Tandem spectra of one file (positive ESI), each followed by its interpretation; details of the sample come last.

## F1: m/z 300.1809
107.086=10 C8H11+
111.081=6 C7H11O+
113.060=10 C6H9O2+
123.081=8 C8H11O+
125.096=6 C8H13O+
153.091=7 C9H13O2+
165.091=7 C10H13O2+
177.092=12
181.086=23 C10H13O3+
181.123=11 C11H17O2+
205.123=9 C13H17O2+ (loss of C2H9NO3)
207.102=9 C12H15O3+ (loss of C3H11NO2)
223.134=38 C13H19O3+ (loss of C2H7NO2)
225.113=19 C12H17O4+ (loss of C3H9NO)
247.133=7 C15H19O3+ (loss of 2 H2O + NH3)
250.228=8
265.144=51 C15H21O4+ (loss of H2O + NH3)
283.154=100 C15H23O5+ (loss of NH3)
Annotation: Ion C15H26NO5+, likely [M+NH4]+ of C15H22O5; structure open. Confidence 0.98. Retention time: 409 s.

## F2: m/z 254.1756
81.070=5 C6H9+
93.070=4 C7H9+
95.086=4
107.086=4 C8H11+
113.060=3
119.086=4 C9H11+
121.101=5 C9H13+
133.102=3
163.076=3
166.086=4
176.143=4 C12H18N+ (loss of C2H6O3)
180.139=8 C11H18NO+ (loss of C3H6O2)
194.119=5 C11H16NO2+ (loss of C3H8O)
222.117=9
222.149=100 C13H20NO2+ (loss of CH4O)
236.135=3
237.113=3
254.173=33 precursor
Annotation: The ion is C14H24NO3+. Confidence 0.99. Retention time: 418 s.

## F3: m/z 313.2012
115.076=18 C6H11O2+
133.101=49 C10H13+
147.081=28 C10H11O+
151.076=55 C9H11O2+
165.091=14 C10H13O2+
189.128=21
193.086=72
203.144=19 C14H19O+
207.138=22 C13H19O2+
213.128=16 C15H17O+
217.159=21 C15H21O+ (loss of C2H8O4)
231.138=36 C15H19O2+ (loss of C2H10O3)
245.154=33 C16H21O2+ (loss of CH8O3)
249.149=100 C15H21O3+ (loss of C2H8O2)
263.165=16 C16H23O3+ (loss of CH6O2)
277.180=13 C17H25O3+ (loss of 2 H2O)
281.175=36 C16H25O4+ (loss of CH4O)
295.191=16 C17H27O4+ (loss of H2O)
Annotation: Ion C17H29O5+, likely [M+H]+ of C17H28O5; structure open. Confidence 0.94. Retention time: 419 s.

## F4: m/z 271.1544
99.044=21 C5H7O2+
105.070=17 C8H9+
115.039=26 C5H7O3+
119.086=21 C9H11+
125.060=17 C7H9O2+
127.076=18 C7H11O2+
133.101=32 C10H13+
137.060=22 C8H9O2+
161.097=32 C11H13O+
165.092=20 C10H13O2+
175.112=48 C12H15O+ (loss of C2H8O4)
179.107=44 C11H15O2+ (loss of C3H8O3)
193.123=56 C12H17O2+ (loss of C2H6O3)
203.107=53 C13H15O2+ (loss of CH8O3)
211.132=22
221.118=100 C13H17O3+ (loss of CH6O2)
239.128=23 C13H19O4+ (loss of CH4O)
253.143=63 C14H21O4+ (loss of H2O)
Annotation: The ion is C14H23O5+. Confidence 1.00. Retention time: 423 s.

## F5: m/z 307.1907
81.070=5 C6H9+
109.065=7 C7H9O+
119.086=4
123.081=14 C8H11O+
127.076=4
151.076=100 C9H11O2+
177.091=8 C11H13O2+
189.128=26 C13H17O+
205.122=3
207.138=42 C13H19O2+
213.128=4 C15H17O+ (loss of C3H10O3)
231.138=4
249.149=5 C15H21O3+ (loss of C3H6O)
251.128=3
263.162=5
280.238=5
289.180=7 C18H25O3+ (loss of H2O)
307.191=21 precursor
Annotation: The ion is C18H27O4+. Confidence 1.00. Retention time: 424 s.

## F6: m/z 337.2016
81.070=7 C6H9+
97.029=37 C5H5O2+
107.086=8 C8H11+
119.086=6 C9H11+
123.081=6 C8H11O+
129.055=7 C6H9O3+
133.101=7 C10H13+
151.076=38 C9H11O2+
161.097=7 C11H13O+
175.112=10 C12H15O+
189.128=13 C13H17O+
191.143=7 C13H19O+
207.138=17 C13H19O2+
217.123=8 C14H17O2+
235.133=100 C14H19O3+
305.175=12 C18H25O4+ (loss of CH4O)
319.191=9 C19H27O4+ (loss of H2O)
337.201=92 precursor
Annotation: The ion is C19H29O5+. Confidence 1.00. Retention time: 426 s.

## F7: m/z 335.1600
81.070=11 C6H9+
93.070=12 C7H9+
95.086=12 C7H11+
105.070=10 C8H9+
107.086=12 C8H11+
109.065=10 C7H9O+
119.086=13 C9H11+
151.076=10 C9H11O2+
166.050=15 C8H8NO3+
190.086=14 C11H12NO2+
216.103=10 C13H14NO2+
230.118=12 C14H16NO2+
243.084=13
258.113=100 C15H16NO3+ (loss of C2H7NO2)
286.108=46 C16H16NO4+ (loss of CH7NO)
317.176=13
317.212=10
318.134=58 C17H20NO5+ (loss of NH3)
Annotation: The ion is C17H23N2O5+. Confidence 1.00. Retention time: 426 s.

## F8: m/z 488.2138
85.029=3
103.039=6 C4H7O3+
113.024=33 C5H5O3+
149.024=59 C8H5O3+
161.060=2
171.066=100 C8H11O4+
188.107=4 C12H14NO+
189.076=8 C8H13O5+
207.066=36 C11H11O4+
247.118=29 C11H19O6+
265.107=33 C14H17O5+
453.173=3
Annotation: Ion C22H34NO11+, likely [M+NH4]+ of C22H30O11; structure open. Class: Carboxylic acids and derivatives. Confidence 0.92. Retention time: 427 s.

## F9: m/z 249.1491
109.101=22 C8H13+
111.044=37 C6H7O2+
119.086=21 C9H11+
133.101=23 C10H13+
137.096=37 C9H13O+
147.081=19 C10H11O+
171.117=28 C13H15+ (loss of C2H6O3)
175.076=20 C11H11O2+ (loss of C4H10O)
175.112=19 C12H15O+ (loss of C3H6O2)
189.091=24 C12H13O2+ (loss of C3H8O)
189.128=36 C13H17O+ (loss of C2H4O2)
193.086=24 C11H13O3+ (loss of C4H8)
203.107=30 C13H15O2+ (loss of C2H6O)
203.144=22 C14H19O+ (loss of CH2O2)
213.128=19 C15H17O+ (loss of 2 H2O)
217.123=32 C14H17O2+ (loss of CH4O)
231.138=41 C15H19O2+ (loss of H2O)
249.149=100 precursor
Annotation: The ion is C15H21O3+. Confidence 1.00. Retention time: 428 s.

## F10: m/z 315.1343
210.092=3
212.095=3
212.201=4
213.103=7 C13H13N2O+
226.074=8
227.119=11 C14H15N2O+ (loss of C3H4O3)
240.089=9
241.098=73 C14H13N2O2+ (loss of C3H6O2)
255.113=56 C15H15N2O2+ (loss of C2H4O2)
283.108=100 C16H15N2O3+ (loss of CH4O)
315.132=7 precursor
Annotation: The ion is C17H19N2O4+. Confidence 1.00. Retention time: 428 s.

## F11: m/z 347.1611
148.040=2
210.092=5 C14H12NO+
212.110=3
213.102=4
227.119=9 C14H15N2O+
229.134=2
238.087=3
240.089=5
241.098=36 C14H13N2O2+
255.113=82 C15H15N2O2+ (loss of C3H8O3)
283.108=100 C16H15N2O3+ (loss of C2H8O2)
301.118=5 C16H17N2O4+ (loss of C2H6O)
315.134=27 C17H19N2O4+ (loss of CH4O)
Annotation: Ion C18H23N2O5+, likely [M+H]+ of C18H22N2O5; structure open. Confidence 0.91. Retention time: 429 s.

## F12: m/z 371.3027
81.070=6 C6H9+
95.086=7 C7H11+
112.076=4 C6H10NO+
154.159=27 C10H20N+
155.143=5 C10H19O+
179.155=9 C11H19N2+
196.168=12
197.165=3 C11H21N2O+
213.197=3 C12H25N2O+
238.192=10 C13H24N3O+
239.176=2 C13H23N2O2+
283.250=7 C15H31N4O+ (loss of C4H8O2)
284.222=15 C16H30NO3+ (loss of C3H9N3)
325.297=2 C18H37N4O+ (loss of CH2O2)
326.244=4 C17H32N3O3+ (loss of C2H7N)
339.276=2 C18H35N4O2+ (loss of CH4O)
354.276=8 C19H36N3O3+ (loss of NH3)
371.303=100 precursor
Annotation: Ion C19H39N4O3+, likely [M+H]+ of C19H38N4O3; structure open. Confidence 0.86. Retention time: 429 s.

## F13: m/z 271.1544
85.065=9 C5H9O+
87.044=18 C4H7O2+
115.039=100 C5H7O3+
119.086=11 C9H11+
127.075=14 C7H11O2+
133.101=12 C10H13+
161.096=18 C11H13O+
165.091=9 C10H13O2+
175.112=10 C12H15O+ (loss of C2H8O4)
179.107=18 C11H15O2+ (loss of C3H8O3)
183.102=12 C10H15O3+ (loss of C4H8O2)
193.123=13 C12H17O2+ (loss of C2H6O3)
203.107=9 C13H15O2+ (loss of CH8O3)
207.102=13 C12H15O3+ (loss of C2H8O2)
211.134=11 C12H19O3+ (loss of C2H4O2)
221.118=16 C13H17O3+ (loss of CH6O2)
239.038=10
239.128=9 C13H19O4+ (loss of CH4O)
Annotation: The ion is C14H23O5+. Confidence 1.00. Retention time: 431 s.

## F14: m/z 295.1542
81.070=24 C6H9+
93.070=20 C7H9+
105.070=20 C8H9+
107.086=95 C8H11+
119.086=24 C9H11+
125.096=100 C8H13O+
133.101=25 C10H13+
153.091=52 C9H13O2+
157.101=24 C12H13+
161.096=25 C11H13O+
175.112=30 C12H15O+
203.107=73 C13H15O2+ (loss of C3H8O3)
217.123=36 C14H17O2+ (loss of C2H6O3)
221.118=55 C13H17O3+ (loss of C3H6O2)
235.133=26 C14H19O3+ (loss of C2H4O2)
245.118=23 C15H17O3+ (loss of CH6O2)
263.128=27 C15H19O4+ (loss of CH4O)
295.154=42 precursor
Annotation: The ion is C16H23O5+. Confidence 1.00. Retention time: 431 s.

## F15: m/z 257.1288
184.112=6 C13H14N+ (loss of C2H3NO2)
187.087=6 C11H11N2O+ (loss of C4H6O)
197.083=4
200.094=6
201.103=3 C12H13N2O+ (loss of C3H4O)
201.139=10 C13H17N2+ (loss of C2O2)
212.107=16 C14H14NO+ (loss of CH3NO)
213.066=5 C12H9N2O2+ (loss of C3H8)
214.110=4
214.124=3
227.082=3 C13H11N2O2+ (loss of C2H6)
228.090=14 C13H12N2O2+•
229.099=23
229.134=71 C14H17N2O+ (loss of CO)
240.102=4 C15H14NO2+ (loss of NH3)
241.097=3 C14H13N2O2+ (loss of CH4)
242.105=13 C14H14N2O2+•
257.129=100 precursor
Annotation: The ion is C15H17N2O2+. Confidence 1.00. Retention time: 434 s.

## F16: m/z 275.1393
110.060=2
122.060=5 C7H8NO+
138.055=50 C7H8NO2+
138.091=27 C8H12NO+
164.071=9 C9H10NO2+
174.092=2
188.107=4 C12H14NO+ (loss of C3H5NO2)
190.086=4 C11H12NO2+ (loss of C4H7NO)
201.140=2
202.086=12 C12H12NO2+ (loss of C3H7NO)
202.123=7 C13H16NO+ (loss of C2H3NO2)
212.107=4
229.134=36 C14H17N2O+ (loss of CH2O2)
230.118=22 C14H16NO2+ (loss of CH3NO)
230.141=3
257.129=6 C15H17N2O2+ (loss of H2O)
258.113=100 C15H16NO3+ (loss of NH3)
275.139=29 precursor
Annotation: The ion is C15H19N2O3+. Confidence 0.98. Retention time: 434 s.

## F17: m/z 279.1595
105.070=39 C8H9+
107.086=55 C8H11+
121.029=49 C7H5O2+
125.096=47 C8H13O+
131.086=41 C10H11+
135.081=36 C9H11O+
139.039=81 C7H7O3+
145.101=48 C11H13+
159.081=74 C11H11O+
159.117=37 C12H15+
173.097=35 C12H13O+
187.076=40
187.112=34 C13H15O+ (loss of C3H8O3)
201.128=40 C14H17O+ (loss of C2H6O3)
219.102=54 C13H15O3+ (loss of C3H8O)
219.138=59 C14H19O2+ (loss of C2H4O2)
261.149=97 C16H21O3+ (loss of H2O)
279.159=100 precursor
Annotation: The ion is C16H23O4+. Confidence 1.00. Retention time: 437 s.

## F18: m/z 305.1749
81.070=8 C6H9+
93.070=7 C7H9+
95.086=7 C7H11+
105.070=8 C8H9+
107.086=8 C8H11+
109.065=9 C7H9O+
119.086=9 C9H11+
133.101=7 C10H13+
145.101=9 C11H13+
147.081=9 C10H11O+
157.102=8 C12H13+
161.096=7 C11H13O+
207.102=11 C12H15O3+ (loss of C6H10O)
227.143=8 C16H19O+ (loss of C2H6O3)
245.154=15 C16H21O2+ (loss of C2H4O2)
263.164=100 C16H23O3+ (loss of C2H2O)
287.164=12 C18H23O3+ (loss of H2O)
305.174=44 precursor
Annotation: The ion is C18H25O4+. Confidence 1.00. Retention time: 438 s.

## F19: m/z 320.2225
79.055=5 C6H7+
81.070=26 C6H9+
91.054=5 C7H7+
93.070=8 C7H9+
95.086=21 C7H11+
105.070=6 C8H9+
109.101=4 C8H13+
119.086=6 C9H11+
121.065=65 C8H9O+
121.101=8 C9H13+
123.117=4 C9H15+
137.133=4 C10H17+
138.092=16 C8H12NO+
147.117=8 C11H15+
164.071=4 C9H10NO2+
165.128=4 C11H17O+
302.212=100 C19H28NO2+ (loss of H2O)
320.224=5 precursor
Annotation: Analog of FA 11:1;O amide of phenethylamine; mass difference +15.9949, +O. Ion C19H30NO3+, neutral C19H29NO3. Most simply an extra oxygen (hydroxylated or oxidized form), position undetermined. The formula is firmer than the structure. Retention time: 440 s.

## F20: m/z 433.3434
81.070=4
84.081=44 C5H10N+
93.070=4
95.049=3
105.070=3
107.086=4 C8H11+
109.065=4
109.101=3
112.076=3
114.092=26 C6H12NO+
119.086=3
131.118=4 C6H15N2O+
133.101=3
143.118=100 C7H15N2O+
145.102=4
161.096=3
401.208=5
433.345=38 precursor
Annotation: Tentative composition C26H45N2O3+. Confidence 0.64. Retention time: 442 s.

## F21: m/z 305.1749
95.086=26 C7H11+
107.086=21 C8H11+
109.065=24 C7H9O+
143.086=20 C11H11+
159.117=26
161.096=19 C11H13O+
187.112=20 C13H15O+
201.128=100 C14H17O+
205.123=35 C13H17O2+
219.138=31 C14H19O2+ (loss of C4H6O2)
227.143=19 C16H19O+ (loss of C2H6O3)
229.123=71 C15H17O2+ (loss of C3H8O2)
245.154=34 C16H21O2+ (loss of C2H4O2)
247.133=58 C15H19O3+ (loss of C3H6O)
259.170=18 C17H23O2+ (loss of CH2O2)
269.154=25 C18H21O2+ (loss of 2 H2O)
287.164=51 C18H23O3+ (loss of H2O)
305.174=79 precursor
Annotation: Level 3: related to the [M+H-2H2O]+ ion of Dihydroartemisinin, CC1CCC2C(C)C(O)OC3OC4(C)CCC1C32OO4, with +C3H4O (+56.0262 Da). Ion formula C18H25O4+. The formula is firmer than the structure. Retention time: 444 s.

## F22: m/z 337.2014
81.070=13 C6H9+
93.070=11 C7H9+
97.029=34 C5H5O2+
107.086=13 C8H11+
119.086=11 C9H11+
121.101=12 C9H13+
139.112=14 C9H15O+
151.076=37 C9H11O2+
157.123=25 C9H17O2+
163.112=82 C11H15O+
175.112=11 C12H15O+
189.128=15 C13H17O+
191.143=12 C13H19O+
207.138=18 C13H19O2+
235.133=100 C14H19O3+
305.175=13 C18H25O4+ (loss of CH4O)
319.227=15
337.201=91 precursor
Annotation: The ion is C19H29O5+. Confidence 1.00. Retention time: 444 s.

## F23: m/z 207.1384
91.054=15 C7H7+
95.049=16 C6H7O+
95.061=17
105.070=24 C8H9+
109.065=15 C7H9O+ (loss of C6H10O)
119.086=29 C9H11+ (loss of C4H8O2)
121.065=20 C8H9O+ (loss of C5H10O)
133.101=24 C10H13+ (loss of C3H6O2)
147.081=29 C10H11O+ (loss of C3H8O)
147.117=34 C11H15+ (loss of C2H4O2)
149.024=42
149.096=18 C10H13O+ (loss of C3H6O)
151.076=56 C9H11O2+ (loss of C4H8)
161.097=14 C11H13O+ (loss of C2H6O)
161.133=15 C12H17+ (loss of CH2O2)
165.128=39 C11H17O+ (loss of C2H2O)
189.128=25 C13H17O+ (loss of H2O)
207.138=100 precursor
Annotation: The ion is C13H19O2+. Confidence 1.00. Retention time: 446 s.

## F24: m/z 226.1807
81.070=2
83.086=2 C6H11+
95.086=2 C7H11+
107.086=1
109.065=1
109.101=1
110.097=4 C7H12N+
121.101=1
137.133=2
138.092=4 C8H12NO+ (loss of C5H12O)
165.128=1
180.175=16 C12H22N+ (loss of CH2O2)
181.123=1
198.185=3 C12H24NO+ (loss of CO)
208.170=51 C13H22NO+ (loss of H2O)
226.181=100 precursor
Annotation: Ion C13H24NO2+, likely [M+H]+ of C13H23NO2; structure open. Confidence 0.87. Retention time: 446 s.

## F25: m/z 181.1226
79.055=8 C6H7+
81.070=2
83.049=4
91.054=3
93.070=16 C7H9+ (loss of C4H8O2)
95.049=3
105.070=13 C8H9+ (loss of C3H8O2)
107.086=54 C8H11+ (loss of C3H6O2)
121.065=5 C8H9O+ (loss of C3H8O)
121.101=100 C9H13+ (loss of C2H4O2)
123.081=3
125.060=9 C7H9O2+ (loss of C4H8)
131.086=6 C10H11+ (loss of CH6O2)
135.081=3
135.117=6 C10H15+ (loss of CH2O2)
149.096=27 C10H13O+ (loss of CH4O)
163.112=13 C11H15O+ (loss of H2O)
181.122=15 precursor
Annotation: The ion is C11H17O2+. Confidence 1.00. Retention time: 453 s.

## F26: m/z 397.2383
105.070=6 C8H9+
119.086=8 C9H11+
131.086=7 C10H11+
133.101=7 C10H13+
143.086=6 C11H11+
145.101=9 C11H13+
147.081=6 C10H11O+
151.076=15 C9H11O2+
159.081=8 C11H11O+
161.096=6 C11H13O+
165.091=8 C10H13O2+
171.117=19 C13H15+
189.128=6 C13H17O+
199.112=11 C14H15O+
207.139=6 C13H19O2+
217.123=7 C14H17O2+
379.227=7 C25H31O3+ (loss of H2O)
397.238=100 precursor
Annotation: The ion is C25H33O4+. Confidence 1.00. Retention time: 454 s.

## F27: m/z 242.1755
81.070=31 C6H9+
91.054=12 C7H7+
95.086=6 C7H11+
97.065=6 C6H9O+
105.070=18 C8H9+
107.086=10 C8H11+
119.086=16 C9H11+
121.101=13 C9H13+
123.117=22 C9H15+
133.101=11 C10H13+
147.117=100 C11H15+ (loss of C2H9NO3)
157.101=11 C12H13+ (loss of CH11NO3)
165.128=58 C11H17O+ (loss of C2H7NO2)
175.112=20 C12H15O+ (loss of CH9NO2)
182.154=46 C11H20NO+ (loss of C2H4O2)
193.122=34 C12H17O2+ (loss of CH7NO)
210.149=30 C12H20NO2+ (loss of CH4O)
211.133=7 C12H19O3+ (loss of CH5N)
Annotation: The ion is C13H24NO3+. Class: Fatty Acyls. Confidence 1.00. Retention time: 460 s.

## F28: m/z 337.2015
97.029=25 C5H5O2+
107.086=8 C8H11+
119.086=9 C9H11+
121.101=10 C9H13+
123.081=8 C8H11O+
127.112=10 C8H15O+
139.112=12 C9H15O+
151.076=38 C9H11O2+
157.123=22 C9H17O2+
161.097=8 C11H13O+
163.112=70 C11H15O+
175.112=8 C12H15O+
189.128=13 C13H17O+
207.138=19 C13H19O2+
235.133=91 C14H19O3+
305.175=10 C18H25O4+ (loss of CH4O)
319.190=10
337.201=100 precursor
Annotation: The ion is C19H29O5+. Confidence 1.00. Retention time: 463 s.

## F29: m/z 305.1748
93.070=17 C7H9+
95.086=25 C7H11+
107.086=15 C8H11+
109.065=10 C7H9O+
111.081=63 C7H11O+
119.086=11 C9H11+
121.101=16 C9H13+
137.096=13 C9H13O+
139.075=11 C8H11O2+
149.096=11 C10H13O+
165.091=19 C10H13O2+
191.082=18
193.086=49 C11H13O3+
227.143=10 C16H19O+ (loss of C2H6O3)
245.153=15 C16H21O2+ (loss of C2H4O2)
269.154=17 C18H21O2+ (loss of 2 H2O)
287.164=24 C18H23O3+ (loss of H2O)
305.174=100 precursor
Annotation: The ion is C18H25O4+. Confidence 1.00. Retention time: 463 s.

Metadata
Source given for the study: environmental samples
MS platform: Q Exactive
Study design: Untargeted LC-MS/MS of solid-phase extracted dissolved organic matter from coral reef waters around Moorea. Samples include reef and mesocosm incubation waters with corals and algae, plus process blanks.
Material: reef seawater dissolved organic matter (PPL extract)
Extract: solid-phase extraction (PPL)
Setting: coral reef, Moorea
Dataset: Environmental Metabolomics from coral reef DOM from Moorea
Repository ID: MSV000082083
